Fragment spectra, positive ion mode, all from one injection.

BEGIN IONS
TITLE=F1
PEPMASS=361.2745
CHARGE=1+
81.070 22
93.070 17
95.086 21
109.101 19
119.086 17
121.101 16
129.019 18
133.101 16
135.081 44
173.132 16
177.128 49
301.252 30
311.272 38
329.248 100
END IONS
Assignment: The ion is C23H37O3+. Class: Fatty Acyls. It comes off at 11.4 min.

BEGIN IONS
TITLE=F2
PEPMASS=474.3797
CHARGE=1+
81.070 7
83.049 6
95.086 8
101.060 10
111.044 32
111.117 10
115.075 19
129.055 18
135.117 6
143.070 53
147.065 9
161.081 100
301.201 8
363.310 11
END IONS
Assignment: The ion is C26H52NO6+. Class: Fatty Acyls. It comes off at 11.7 min.

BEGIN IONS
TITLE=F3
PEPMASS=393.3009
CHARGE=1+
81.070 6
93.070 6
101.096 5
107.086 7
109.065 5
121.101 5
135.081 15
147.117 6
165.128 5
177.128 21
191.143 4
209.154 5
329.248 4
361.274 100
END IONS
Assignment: The ion is C24H41O4+. It comes off at 11.4 min.

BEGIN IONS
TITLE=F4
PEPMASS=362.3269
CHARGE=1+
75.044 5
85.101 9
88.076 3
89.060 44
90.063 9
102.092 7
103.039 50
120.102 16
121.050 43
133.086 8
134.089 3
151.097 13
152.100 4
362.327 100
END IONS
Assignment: The ion is C20H44NO4+. It comes off at 11.6 min.
Possible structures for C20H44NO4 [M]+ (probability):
CCCCCCCCCCCCOCC(O)C[N+](C)(CCO)CCO (34%)
something else (66%)

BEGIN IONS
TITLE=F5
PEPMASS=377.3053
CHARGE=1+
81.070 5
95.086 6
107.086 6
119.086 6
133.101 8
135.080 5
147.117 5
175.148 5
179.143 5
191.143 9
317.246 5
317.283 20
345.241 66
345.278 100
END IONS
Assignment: The ion is C24H41O3+. It comes off at 11.5 min.

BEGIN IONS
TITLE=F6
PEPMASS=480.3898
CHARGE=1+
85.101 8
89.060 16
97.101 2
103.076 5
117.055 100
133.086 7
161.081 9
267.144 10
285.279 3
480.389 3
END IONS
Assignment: C25H54NO7+; most likely C25H50O7 as [M+NH4]+. No structure assigned. Class: Carboxylic acids and derivatives. It comes off at 11.5 min.
Possible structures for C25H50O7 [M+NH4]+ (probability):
CCCCCCCCCCCCCCOCCOCCOCCOCCOCC(=O)OC (in silico) (22%)
something else (78%)

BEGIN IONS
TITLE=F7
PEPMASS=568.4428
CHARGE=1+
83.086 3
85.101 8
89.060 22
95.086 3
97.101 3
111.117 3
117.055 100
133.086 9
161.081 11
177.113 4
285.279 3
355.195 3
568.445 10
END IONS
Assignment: C29H62NO9+; most likely C29H58O9 as [M+NH4]+. No structure assigned. Class: Carboxylic acids and derivatives. It comes off at 11.5 min.
Possible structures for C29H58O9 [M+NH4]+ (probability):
CCCCCCCCCCCCCCOCCOCCOCCOCCOCCOCCOCC(=O)OC (in silico) (21%)
something else (79%)

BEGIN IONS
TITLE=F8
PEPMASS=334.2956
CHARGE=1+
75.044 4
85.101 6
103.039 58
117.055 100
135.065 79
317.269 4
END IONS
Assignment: The ion is C18H40NO4+. It comes off at 11.4 min.

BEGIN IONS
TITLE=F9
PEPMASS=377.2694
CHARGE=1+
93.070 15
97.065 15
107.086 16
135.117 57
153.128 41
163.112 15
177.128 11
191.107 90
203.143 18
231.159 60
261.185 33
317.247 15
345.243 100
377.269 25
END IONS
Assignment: The ion is C23H37O4+. It comes off at 11.5 min.

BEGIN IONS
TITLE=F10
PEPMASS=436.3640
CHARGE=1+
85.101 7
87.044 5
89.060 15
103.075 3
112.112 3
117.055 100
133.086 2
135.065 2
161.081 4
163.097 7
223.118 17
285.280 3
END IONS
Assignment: C23H50NO6+; most likely C23H46O6 as [M+NH4]+. No structure assigned. It comes off at 11.6 min.
Possible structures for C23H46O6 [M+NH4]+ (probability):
CCCCCCCCCCCCCCOCCOCCOCCOCC(=O)OC (in silico) (20%)
something else (80%)

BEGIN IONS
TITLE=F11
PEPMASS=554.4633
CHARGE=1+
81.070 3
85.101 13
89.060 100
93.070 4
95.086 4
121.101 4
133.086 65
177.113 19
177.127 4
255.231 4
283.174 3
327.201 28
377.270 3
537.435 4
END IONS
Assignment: C29H64NO8+; most likely C29H60O8 as [M+NH4]+. No structure assigned. Class: Organooxygen compounds. It comes off at 11.5 min.
Possible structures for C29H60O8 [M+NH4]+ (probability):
CCCCCCCCCCCCCCCOCCOCCOCCOCCOCCOCCOCCO (41%)
CC(C)CCCC(C)CCCC(C)CCOCCOCCOCCOCCOCCOCCOCCO (4%)
something else (55%)

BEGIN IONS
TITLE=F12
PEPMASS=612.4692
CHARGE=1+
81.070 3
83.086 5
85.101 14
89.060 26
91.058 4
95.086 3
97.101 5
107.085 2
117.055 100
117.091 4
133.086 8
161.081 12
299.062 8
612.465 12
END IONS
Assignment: C31H66NO10+; most likely C31H62O10 as [M+NH4]+. No structure assigned. Class: Carboxylic acids and derivatives. It comes off at 11.5 min.
Possible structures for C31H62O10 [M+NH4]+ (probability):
CCCCCCCCCCCCCCOCCOCCOCCOCCOCCOCCOCCOCC(=O)OC (in silico) (20%)
something else (80%)

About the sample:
Source given for the study: environmental samples
MS platform: Q Exactive
Material: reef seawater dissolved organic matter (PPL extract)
Extract: solid-phase extraction (PPL)
Setting: coral reef, Moorea
Study: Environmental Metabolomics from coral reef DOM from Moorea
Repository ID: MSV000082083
